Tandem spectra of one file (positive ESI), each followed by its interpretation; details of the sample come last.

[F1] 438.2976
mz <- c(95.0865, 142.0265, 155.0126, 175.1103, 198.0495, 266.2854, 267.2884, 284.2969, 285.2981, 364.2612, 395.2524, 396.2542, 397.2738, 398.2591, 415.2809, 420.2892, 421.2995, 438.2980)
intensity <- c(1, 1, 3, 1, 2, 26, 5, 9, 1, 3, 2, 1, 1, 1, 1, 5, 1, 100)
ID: C21H44NO6P, [M+H]+: LPE O-16:1 or an isomer (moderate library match). Double-bond position and branching are not determined. (ether lysophosphatidylethanolamine). Eluted at 7.7 min.

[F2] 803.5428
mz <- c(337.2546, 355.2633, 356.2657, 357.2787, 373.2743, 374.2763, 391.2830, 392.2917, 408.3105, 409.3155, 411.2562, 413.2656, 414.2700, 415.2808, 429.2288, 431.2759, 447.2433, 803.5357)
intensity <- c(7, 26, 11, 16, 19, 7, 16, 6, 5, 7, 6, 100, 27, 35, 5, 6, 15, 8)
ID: Ion formula C48H76NaO8+; adduct and structure open. Class: Steroids and steroid derivatives. (p = 1.00). Eluted at 6.1 min.

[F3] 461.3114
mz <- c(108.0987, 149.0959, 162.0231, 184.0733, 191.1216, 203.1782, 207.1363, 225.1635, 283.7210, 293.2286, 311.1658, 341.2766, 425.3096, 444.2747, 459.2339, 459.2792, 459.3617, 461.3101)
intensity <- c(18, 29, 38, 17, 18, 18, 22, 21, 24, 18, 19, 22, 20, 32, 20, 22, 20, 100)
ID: Unassigned. Eluted at 7.6 min.

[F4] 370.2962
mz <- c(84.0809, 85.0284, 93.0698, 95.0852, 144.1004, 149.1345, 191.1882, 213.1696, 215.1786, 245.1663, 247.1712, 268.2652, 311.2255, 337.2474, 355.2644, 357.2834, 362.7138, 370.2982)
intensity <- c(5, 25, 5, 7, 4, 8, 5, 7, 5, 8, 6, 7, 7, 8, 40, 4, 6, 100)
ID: Level 3: CAR 14:1 | C21H39NO4 | [M+H]+. Eluted at 6.6 min.

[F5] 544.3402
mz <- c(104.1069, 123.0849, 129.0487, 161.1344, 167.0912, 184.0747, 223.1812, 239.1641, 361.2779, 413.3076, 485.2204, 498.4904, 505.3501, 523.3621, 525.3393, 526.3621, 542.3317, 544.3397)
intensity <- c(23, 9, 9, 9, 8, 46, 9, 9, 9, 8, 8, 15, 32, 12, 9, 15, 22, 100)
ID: LPC 20:4, C28H50NO7P, [M+H]+; lysophosphatidylcholine by its class-specific fragments. The chain is known only by its carbons and double bonds. Eluted at 7.3 min.

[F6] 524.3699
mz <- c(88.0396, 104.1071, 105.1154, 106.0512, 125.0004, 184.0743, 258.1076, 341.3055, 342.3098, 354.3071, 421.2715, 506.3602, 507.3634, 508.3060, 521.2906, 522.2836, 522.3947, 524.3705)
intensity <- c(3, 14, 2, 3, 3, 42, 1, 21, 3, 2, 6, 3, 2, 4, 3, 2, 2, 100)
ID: Level 3: LPC 18:0 | C26H54NO7P | [M+H]+. Eluted at 8.4 min.

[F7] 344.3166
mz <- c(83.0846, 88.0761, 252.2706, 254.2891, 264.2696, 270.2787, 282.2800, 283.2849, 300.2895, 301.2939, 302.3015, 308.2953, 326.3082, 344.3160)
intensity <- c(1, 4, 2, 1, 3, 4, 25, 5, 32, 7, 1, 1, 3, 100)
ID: Likely formula C20H41NO3 ([M+H]+, ion C20H42NO3+). (p = 0.74). Eluted at 7.4 min.
Candidates for C20H41NO3 [M+H]+, with the chance of each: 4-(hydroxymethyl)-2-methyl-6-tetradecyl-1,3-oxazinan-5-ol, CCCCCCCCCCCCCCC1OC(C)NC(CO)C1O 0.10; other 0.90

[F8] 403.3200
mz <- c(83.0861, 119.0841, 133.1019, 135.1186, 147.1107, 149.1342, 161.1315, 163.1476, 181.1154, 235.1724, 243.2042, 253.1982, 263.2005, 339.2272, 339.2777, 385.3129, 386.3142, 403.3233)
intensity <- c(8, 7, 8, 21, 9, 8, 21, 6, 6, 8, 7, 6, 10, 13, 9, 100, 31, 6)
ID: Ion formula C26H43O3+; adduct and structure open. (p = 0.93). Eluted at 8.6 min.
Candidates for C26H42O3 [M+H]+, with the chance of each: CC(CCC(C)C1CCC2C3CC=C4CC(O)CCC4(C)C3CCC12C)C(=O)O 0.20; other 0.80

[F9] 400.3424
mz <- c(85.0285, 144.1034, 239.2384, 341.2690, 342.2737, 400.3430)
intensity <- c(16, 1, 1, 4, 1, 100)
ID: acylcarnitine; CAR 16:0; C23H45NO4; [M+H]+. Eluted at 8.0 min.

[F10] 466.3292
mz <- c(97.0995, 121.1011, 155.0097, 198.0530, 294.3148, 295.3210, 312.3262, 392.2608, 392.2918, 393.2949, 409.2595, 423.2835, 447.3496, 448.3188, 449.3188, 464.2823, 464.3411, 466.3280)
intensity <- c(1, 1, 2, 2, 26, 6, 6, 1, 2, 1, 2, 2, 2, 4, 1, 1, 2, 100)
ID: Likely formula C23H48NO6P ([M+H]+, ion C23H49NO6P+). Class: Glycerophospholipids. (p = 0.91). Eluted at 8.6 min.
Candidates for C23H48NO6P [M+H]+, with the chance of each: CCCCCCCCC=CCCCCCCCCNCCOP(=O)(O)OCC(O)CO (in silico) 0.09; other 0.91

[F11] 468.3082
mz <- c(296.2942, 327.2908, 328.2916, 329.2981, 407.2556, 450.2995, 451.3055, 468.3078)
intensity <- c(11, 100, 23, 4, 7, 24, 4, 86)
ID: lysophosphatidylethanolamine; LPE 17:0; C22H46NO7P; [M+H]+. Eluted at 7.8 min.

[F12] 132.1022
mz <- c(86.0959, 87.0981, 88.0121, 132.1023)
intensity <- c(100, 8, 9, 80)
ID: Likely formula C6H13NO2 ([M+H]+, ion C6H14NO2+). Class: Carboxylic acids and derivatives. (p = 0.93). Eluted at 8.3 min.
Candidates for C6H13NO2 [M+H]+, with the chance of each: Isoleucine, CCC(C)C(N)C(=O)O 0.30; Leucine, CC(C)CC(N)C(=O)O 0.04; other 0.66

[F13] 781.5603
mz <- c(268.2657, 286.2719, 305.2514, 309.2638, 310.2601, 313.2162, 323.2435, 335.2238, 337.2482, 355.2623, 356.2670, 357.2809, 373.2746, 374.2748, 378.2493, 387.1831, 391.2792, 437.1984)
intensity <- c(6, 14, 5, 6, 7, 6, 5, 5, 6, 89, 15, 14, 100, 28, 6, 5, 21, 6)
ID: Ion formula C48H77O8+; adduct and structure open. Class: Steroids and steroid derivatives. (p = 0.93). Eluted at 6.5 min.

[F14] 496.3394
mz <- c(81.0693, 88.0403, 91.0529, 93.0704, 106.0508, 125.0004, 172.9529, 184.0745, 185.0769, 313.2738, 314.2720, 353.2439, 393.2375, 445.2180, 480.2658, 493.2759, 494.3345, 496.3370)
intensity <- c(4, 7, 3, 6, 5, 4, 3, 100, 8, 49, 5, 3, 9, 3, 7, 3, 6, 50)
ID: Ion formula C24H51NO7P+; adduct and structure open. (p = 1.00). Eluted at 7.4 min.

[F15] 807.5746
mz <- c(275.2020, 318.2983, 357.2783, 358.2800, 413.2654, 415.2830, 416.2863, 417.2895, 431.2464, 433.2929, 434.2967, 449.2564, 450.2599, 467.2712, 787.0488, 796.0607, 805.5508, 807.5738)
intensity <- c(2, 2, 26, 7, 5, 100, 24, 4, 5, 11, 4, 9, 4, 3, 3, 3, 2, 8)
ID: Ion formula C48H80NaO8+; adduct and structure open. Class: Steroids and steroid derivatives. (p = 1.00). Eluted at 6.7 min.

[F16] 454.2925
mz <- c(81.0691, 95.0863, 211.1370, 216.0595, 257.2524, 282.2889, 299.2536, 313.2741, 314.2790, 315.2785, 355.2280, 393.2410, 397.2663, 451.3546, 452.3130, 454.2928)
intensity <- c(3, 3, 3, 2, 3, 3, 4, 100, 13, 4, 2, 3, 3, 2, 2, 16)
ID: Fragments are those of a lysophosphatidylethanolamine. Mass fits LPE 16:0, C21H44NO7P, as [M+H]+. Eluted at 7.3 min.

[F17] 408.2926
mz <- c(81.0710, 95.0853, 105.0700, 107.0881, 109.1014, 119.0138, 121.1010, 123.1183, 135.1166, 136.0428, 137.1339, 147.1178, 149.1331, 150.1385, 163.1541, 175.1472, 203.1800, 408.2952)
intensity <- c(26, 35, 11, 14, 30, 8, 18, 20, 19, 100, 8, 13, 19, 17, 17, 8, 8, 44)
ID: Likely formula C24H41NO2S ([M+H]+, ion C24H42NO2S+). (p = 0.91). Eluted at 8.2 min.
Candidates for C24H41NO2S [M+H]+, with the chance of each: COC(=O)C(N)CSCC=C(C)CCC=C(C)CCC=C(C)CCC=C(C)C 0.33; COC(=O)C(CS)NCC=C(C)CCC=C(C)CCC=C(C)CCC=C(C)C 0.05; COC(=O)C(N)CSC(C=C(C)CCC=C(C)C)CC=C(C)CCC=C(C)C 0.03; other 0.59

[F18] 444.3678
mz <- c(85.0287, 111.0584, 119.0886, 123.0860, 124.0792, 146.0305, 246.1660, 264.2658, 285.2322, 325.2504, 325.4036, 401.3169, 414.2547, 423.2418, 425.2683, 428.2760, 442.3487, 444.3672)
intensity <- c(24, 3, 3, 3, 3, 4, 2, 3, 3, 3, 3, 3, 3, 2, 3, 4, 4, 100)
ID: Lipid: CAR 18:0;O (C25H49NO5, [M+H]+). Eluted at 7.9 min.

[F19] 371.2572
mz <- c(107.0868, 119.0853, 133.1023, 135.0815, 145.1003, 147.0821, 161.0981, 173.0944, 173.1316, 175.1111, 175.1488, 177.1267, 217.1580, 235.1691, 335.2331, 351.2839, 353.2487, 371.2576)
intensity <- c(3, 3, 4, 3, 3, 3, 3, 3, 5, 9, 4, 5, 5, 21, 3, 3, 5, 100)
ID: Ion formula C24H35O3+; adduct and structure open. Class: Steroids and steroid derivatives. May be an in-source fragment. (p = 1.00). Eluted at 7.3 min.

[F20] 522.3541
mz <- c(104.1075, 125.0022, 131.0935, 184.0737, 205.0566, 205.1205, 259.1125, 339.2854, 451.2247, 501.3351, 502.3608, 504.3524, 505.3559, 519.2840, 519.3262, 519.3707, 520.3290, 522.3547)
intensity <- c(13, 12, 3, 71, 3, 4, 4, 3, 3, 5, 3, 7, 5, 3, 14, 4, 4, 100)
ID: LPC 18:1, C26H52NO7P, [M+H]+; lysophosphatidylcholine by its class-specific fragments. Eluted at 7.7 min.

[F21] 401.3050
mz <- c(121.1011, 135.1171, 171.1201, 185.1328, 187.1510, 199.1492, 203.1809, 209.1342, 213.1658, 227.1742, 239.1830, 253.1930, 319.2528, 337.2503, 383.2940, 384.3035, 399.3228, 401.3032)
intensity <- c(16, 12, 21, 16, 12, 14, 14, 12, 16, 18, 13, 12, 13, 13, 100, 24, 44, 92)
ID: Ion formula C26H41O3+; adduct and structure open. (p = 0.91). Eluted at 7.1 min.

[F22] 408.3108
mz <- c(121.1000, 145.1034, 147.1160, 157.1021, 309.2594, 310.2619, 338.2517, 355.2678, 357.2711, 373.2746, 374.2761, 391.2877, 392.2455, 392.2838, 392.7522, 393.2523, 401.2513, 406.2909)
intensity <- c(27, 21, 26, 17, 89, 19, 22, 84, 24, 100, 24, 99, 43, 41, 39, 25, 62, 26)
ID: Ion formula C24H42NO4+; adduct and structure open. (p = 0.99). Eluted at 6.3 min.

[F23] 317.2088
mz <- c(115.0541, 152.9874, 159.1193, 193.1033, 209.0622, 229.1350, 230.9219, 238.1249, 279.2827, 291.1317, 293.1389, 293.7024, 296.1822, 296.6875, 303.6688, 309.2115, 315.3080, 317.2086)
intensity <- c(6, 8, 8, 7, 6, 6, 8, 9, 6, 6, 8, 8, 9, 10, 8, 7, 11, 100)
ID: No confident match or formula. Eluted at 8.0 min.

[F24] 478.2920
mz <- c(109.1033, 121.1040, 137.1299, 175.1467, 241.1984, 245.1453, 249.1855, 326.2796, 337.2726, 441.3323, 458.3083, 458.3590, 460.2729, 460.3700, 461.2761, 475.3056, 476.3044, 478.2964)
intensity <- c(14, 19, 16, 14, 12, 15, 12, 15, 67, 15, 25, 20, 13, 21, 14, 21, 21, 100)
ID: Fragments are those of a lysophosphatidylethanolamine. Mass fits LPE 18:2, C23H44NO7P, as [M+H]+. Eluted at 7.2 min.

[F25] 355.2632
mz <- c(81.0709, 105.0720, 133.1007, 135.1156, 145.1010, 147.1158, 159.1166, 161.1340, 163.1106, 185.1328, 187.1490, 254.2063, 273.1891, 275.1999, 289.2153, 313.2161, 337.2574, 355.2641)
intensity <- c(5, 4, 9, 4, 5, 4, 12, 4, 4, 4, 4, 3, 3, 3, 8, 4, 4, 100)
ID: Ion formula C24H35O2+; adduct and structure open. Class: Steroids and steroid derivatives. (p = 1.00). Eluted at 6.4 min.

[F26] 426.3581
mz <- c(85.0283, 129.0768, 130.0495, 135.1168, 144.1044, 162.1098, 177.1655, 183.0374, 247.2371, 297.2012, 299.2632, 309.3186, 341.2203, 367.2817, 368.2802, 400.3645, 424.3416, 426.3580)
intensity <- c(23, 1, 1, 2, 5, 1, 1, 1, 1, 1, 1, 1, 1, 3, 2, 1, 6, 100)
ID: Ion formula C25H48NO4+; adduct and structure open. Class: Fatty Acyls. (p = 0.97). Eluted at 8.2 min.

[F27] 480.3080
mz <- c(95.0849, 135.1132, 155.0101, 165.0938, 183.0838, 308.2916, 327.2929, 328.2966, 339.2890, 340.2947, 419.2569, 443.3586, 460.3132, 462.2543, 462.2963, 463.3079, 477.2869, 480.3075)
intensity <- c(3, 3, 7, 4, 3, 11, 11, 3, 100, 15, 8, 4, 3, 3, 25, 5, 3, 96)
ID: LPE 18:1, C23H46NO7P, [M+H]+; lysophosphatidylethanolamine by its class-specific fragments. Eluted at 7.7 min.

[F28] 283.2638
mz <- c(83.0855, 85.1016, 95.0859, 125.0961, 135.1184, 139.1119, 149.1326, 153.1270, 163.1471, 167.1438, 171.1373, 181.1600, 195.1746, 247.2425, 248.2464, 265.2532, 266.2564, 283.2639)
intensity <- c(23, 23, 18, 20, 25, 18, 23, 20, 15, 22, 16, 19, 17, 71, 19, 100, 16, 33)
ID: Ion formula C18H35O2+; adduct and structure open. (p = 1.00). Eluted at 8.4 min.

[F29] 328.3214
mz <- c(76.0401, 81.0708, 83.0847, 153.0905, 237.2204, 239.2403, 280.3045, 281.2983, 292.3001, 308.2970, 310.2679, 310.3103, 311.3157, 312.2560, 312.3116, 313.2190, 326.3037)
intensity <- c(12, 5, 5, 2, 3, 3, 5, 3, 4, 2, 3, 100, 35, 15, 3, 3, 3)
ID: Likely formula C20H41NO2 ([M+H]+, ion C20H42NO2+). (p = 0.82). Eluted at 7.8 min.

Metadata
Species: Mus musculus
Mass spectrometer: maXis
Preparation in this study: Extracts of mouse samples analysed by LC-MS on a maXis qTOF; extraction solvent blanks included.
Sample: genotype: Cd8a knockout; model: STAM
Study: Steatohepatitis progresses to cancer via immunosuppression of HCC
